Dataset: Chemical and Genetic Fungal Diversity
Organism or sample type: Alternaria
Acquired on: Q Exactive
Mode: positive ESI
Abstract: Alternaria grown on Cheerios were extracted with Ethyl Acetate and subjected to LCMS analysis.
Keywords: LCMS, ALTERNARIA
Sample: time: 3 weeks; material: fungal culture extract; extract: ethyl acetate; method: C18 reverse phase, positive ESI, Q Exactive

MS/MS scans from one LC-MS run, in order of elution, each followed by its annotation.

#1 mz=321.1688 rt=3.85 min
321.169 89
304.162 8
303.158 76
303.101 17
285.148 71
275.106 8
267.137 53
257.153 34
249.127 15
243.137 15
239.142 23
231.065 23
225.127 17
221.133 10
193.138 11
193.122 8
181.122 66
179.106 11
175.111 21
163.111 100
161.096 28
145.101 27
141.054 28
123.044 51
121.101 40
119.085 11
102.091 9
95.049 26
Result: Ion C18H25O5+, likely [M+H]+ of C18H24O5; structure open.
Chance of each structure for C18H24O5 [M+H]+: CC12CCC3C(CCC4(O)C(O)C(=O)C=CC34O)C1CCC2=O, p=0.04; Tricycloalternarene L, CC(CCC(=O)O)C1=CCC2(C)OC3=C(CC12)C(=O)CCC3O, p=0.03; Tricycloalternarene a, CC(CCC(=O)O)C1=CCC2(C)OC3=C(CC12)C(=O)C(O)CC3, p=0.03; none of these, p=0.90

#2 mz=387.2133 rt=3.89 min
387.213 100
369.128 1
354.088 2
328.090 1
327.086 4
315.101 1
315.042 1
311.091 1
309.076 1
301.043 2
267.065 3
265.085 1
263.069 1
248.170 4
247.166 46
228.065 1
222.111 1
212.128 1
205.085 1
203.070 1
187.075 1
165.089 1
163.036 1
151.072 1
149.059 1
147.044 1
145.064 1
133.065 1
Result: Ion C21H32NaO5+, likely [M+Na]+ of C21H32O5; structure open.
Chance of each structure for C21H32O5 [M+Na]+: Talarolutin B, CC1CC(=O)C2=C(O1)OC1(C)CCC3C(C)(C)C(O)CC(O)C3(C)C1C2, p=0.21; Tricycloalternarene 6a, CC(CCC(O)C(C)(C)O)C1=CCC2(C)OC3=C(CC12)C(=O)CCC3O, p=0.11; Tricycloalternarene E, CC(CO)CCCC(C)C1=CCC2(C)OC3=C(CC12O)C(=O)C(O)CC3, p=0.11; Tricycloalternarene 6b, CC(CCC(O)C(C)(C)O)C1=CCC2(C)OC3=C(CC12)C(=O)C(O)CC3, p=0.08; none of these, p=0.49

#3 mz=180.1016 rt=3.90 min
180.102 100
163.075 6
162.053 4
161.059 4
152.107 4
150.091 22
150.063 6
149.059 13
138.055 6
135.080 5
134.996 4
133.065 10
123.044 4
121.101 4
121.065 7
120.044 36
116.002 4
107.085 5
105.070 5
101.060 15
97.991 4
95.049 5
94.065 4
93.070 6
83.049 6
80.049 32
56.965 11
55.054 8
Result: The ion is C10H14NO2+.

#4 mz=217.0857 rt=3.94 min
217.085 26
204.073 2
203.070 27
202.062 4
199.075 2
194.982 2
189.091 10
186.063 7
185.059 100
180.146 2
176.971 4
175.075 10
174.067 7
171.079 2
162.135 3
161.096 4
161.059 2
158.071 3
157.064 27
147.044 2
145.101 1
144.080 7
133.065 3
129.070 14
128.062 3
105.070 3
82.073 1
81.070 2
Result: The ion is C13H13O3+.

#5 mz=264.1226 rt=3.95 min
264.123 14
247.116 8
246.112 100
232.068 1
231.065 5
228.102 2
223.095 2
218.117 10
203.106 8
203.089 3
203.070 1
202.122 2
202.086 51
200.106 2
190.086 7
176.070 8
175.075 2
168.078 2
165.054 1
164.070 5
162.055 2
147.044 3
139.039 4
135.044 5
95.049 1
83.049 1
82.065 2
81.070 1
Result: Ion C14H18NO4+, likely [M+H]+ of C14H17NO4; structure open.

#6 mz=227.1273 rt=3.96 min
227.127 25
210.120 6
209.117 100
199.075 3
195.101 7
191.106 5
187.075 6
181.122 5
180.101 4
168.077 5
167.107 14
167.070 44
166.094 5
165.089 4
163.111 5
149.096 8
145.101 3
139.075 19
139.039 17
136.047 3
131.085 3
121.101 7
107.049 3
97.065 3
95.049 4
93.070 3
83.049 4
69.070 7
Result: Ion C12H19O4+, likely [M+H]+ of C12H18O4; structure open. Likely class: Pyrans.
Chance of each structure for C12H18O4 [M+H]+: Scopupyrone, COc1cc(C(C)CC(C)O)oc(=O)c1C, p=0.31; none of these, p=0.69

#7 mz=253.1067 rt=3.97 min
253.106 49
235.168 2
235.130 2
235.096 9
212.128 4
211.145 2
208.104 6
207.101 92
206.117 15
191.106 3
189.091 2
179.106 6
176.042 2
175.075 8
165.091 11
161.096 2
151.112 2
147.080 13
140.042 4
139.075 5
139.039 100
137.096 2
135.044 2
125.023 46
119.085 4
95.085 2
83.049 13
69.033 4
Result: Ion C13H17O5+, likely [M+H]+ of C13H16O5; structure open.

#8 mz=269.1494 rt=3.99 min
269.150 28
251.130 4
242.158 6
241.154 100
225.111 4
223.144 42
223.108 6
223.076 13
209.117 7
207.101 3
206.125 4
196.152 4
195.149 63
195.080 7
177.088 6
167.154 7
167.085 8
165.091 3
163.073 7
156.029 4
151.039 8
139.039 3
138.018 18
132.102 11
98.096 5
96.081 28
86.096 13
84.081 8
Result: Ion C13H21N2O4+, likely [M+H]+ of C13H20N2O4; structure open.
Chance of each structure for C13H20N2O4 [M+H]+: Gramipiperazine B, CCC(C)C1NC(=O)C2CCCC(C(=O)O)N2C1=O, p=0.25; CC(C)CC1NC(=O)C2CCCC(C(=O)O)N2C1=O (in silico), p=0.03; none of these, p=0.72

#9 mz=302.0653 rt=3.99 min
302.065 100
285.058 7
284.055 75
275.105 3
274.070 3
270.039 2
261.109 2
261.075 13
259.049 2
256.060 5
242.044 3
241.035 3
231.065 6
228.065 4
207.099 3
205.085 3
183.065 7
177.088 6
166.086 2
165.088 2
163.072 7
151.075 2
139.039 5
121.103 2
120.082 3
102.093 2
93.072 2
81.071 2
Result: Ion C15H12NO6+, likely [M+H]+ of C15H11NO6; structure open.

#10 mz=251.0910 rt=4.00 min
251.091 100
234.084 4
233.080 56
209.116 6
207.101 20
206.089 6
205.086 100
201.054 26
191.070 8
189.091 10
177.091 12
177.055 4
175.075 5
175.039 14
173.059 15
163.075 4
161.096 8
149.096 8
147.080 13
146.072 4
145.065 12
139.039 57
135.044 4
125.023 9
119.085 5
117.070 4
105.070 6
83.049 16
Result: Ion C13H15O5+, likely [M+H]+ of C13H14O5; structure open.

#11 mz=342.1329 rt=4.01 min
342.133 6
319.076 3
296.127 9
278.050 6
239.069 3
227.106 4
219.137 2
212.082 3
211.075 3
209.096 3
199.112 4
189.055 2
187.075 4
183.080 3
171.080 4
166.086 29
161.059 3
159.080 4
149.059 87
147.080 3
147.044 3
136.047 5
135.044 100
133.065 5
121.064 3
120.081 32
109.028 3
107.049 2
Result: Ion C19H20NO5+, likely [M+H]+ of C19H19NO5; structure open. Likely class: Carboxylic acids and derivatives.

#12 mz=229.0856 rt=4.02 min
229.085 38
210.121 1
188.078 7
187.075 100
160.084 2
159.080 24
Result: The ion is C14H13O3+.

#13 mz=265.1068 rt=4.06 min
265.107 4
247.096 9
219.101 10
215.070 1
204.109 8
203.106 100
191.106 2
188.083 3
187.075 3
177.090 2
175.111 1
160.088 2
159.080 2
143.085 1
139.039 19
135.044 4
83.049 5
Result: Ion C14H17O5+, likely [M+H]+ of C14H16O5; structure open.
Chance of each structure for C14H16O5 [M+H]+: Infectopyrone, COc1cc(C(C)=CC(C)=CC(=O)O)oc(=O)c1C, p=0.24; COc1cc(C(C)C2OC(=O)C=C2C)oc(=O)c1C, p=0.09; none of these, p=0.67

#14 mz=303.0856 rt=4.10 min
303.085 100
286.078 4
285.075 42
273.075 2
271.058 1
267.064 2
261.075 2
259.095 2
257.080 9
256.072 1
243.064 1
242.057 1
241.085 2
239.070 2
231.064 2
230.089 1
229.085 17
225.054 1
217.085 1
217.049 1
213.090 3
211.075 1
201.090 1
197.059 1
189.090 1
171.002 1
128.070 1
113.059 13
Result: Ion C16H15O6+, likely [M+H]+ of C16H14O6; structure open.

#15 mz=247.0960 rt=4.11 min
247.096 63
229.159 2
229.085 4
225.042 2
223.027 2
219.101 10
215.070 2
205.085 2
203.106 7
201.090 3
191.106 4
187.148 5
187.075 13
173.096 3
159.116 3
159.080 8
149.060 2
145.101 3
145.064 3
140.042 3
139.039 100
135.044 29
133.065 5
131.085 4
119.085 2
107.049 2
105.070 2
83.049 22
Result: The ion is C14H15O4+.

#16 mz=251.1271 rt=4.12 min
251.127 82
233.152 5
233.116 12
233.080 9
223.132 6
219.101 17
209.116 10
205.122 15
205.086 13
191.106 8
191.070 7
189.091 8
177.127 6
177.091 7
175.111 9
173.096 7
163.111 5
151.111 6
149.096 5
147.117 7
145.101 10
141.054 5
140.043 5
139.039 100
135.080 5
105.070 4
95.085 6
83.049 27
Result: The ion is C14H19O4+.

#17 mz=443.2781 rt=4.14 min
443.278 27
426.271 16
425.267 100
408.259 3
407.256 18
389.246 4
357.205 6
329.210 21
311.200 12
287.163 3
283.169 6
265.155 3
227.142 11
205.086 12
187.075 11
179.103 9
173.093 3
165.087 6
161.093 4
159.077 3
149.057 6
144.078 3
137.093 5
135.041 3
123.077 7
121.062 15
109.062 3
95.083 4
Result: The ion is C27H39O5+.

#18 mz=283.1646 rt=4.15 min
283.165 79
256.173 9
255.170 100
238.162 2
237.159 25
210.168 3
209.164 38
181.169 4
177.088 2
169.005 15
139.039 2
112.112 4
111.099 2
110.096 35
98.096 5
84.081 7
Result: Ion C14H23N2O4+, likely [M+H]+ of C14H22N2O4; structure open. Likely class: Carboxylic acids and derivatives.

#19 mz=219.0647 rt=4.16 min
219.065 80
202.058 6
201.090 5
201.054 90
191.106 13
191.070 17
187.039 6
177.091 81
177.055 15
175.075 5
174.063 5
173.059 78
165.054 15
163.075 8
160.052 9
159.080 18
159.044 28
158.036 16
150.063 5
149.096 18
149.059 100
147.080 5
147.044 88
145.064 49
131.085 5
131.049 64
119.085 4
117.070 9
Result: The ion is C12H11O4+.

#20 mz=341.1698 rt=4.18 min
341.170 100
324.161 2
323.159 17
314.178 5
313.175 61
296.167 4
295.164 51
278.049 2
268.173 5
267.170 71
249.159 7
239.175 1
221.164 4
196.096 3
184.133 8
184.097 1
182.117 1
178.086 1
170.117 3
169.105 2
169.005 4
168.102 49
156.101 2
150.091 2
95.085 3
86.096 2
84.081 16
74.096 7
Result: Ion C16H25N2O6+, likely [M+H]+ of C16H24N2O6; structure open.

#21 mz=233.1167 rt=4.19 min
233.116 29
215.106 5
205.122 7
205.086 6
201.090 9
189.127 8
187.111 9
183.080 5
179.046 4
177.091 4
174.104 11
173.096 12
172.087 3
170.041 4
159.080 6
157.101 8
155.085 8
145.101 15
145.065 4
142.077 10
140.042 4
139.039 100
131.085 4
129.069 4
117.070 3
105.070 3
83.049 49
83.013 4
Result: The ion is C14H17O3+. Possibly formed in the source.

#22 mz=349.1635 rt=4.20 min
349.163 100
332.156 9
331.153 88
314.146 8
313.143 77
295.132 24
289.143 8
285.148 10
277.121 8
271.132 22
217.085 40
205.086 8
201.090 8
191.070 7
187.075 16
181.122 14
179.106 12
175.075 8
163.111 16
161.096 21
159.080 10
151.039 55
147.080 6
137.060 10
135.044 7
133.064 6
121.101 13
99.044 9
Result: Ion C19H25O6+, likely [M+H]+ of C19H24O6; structure open.
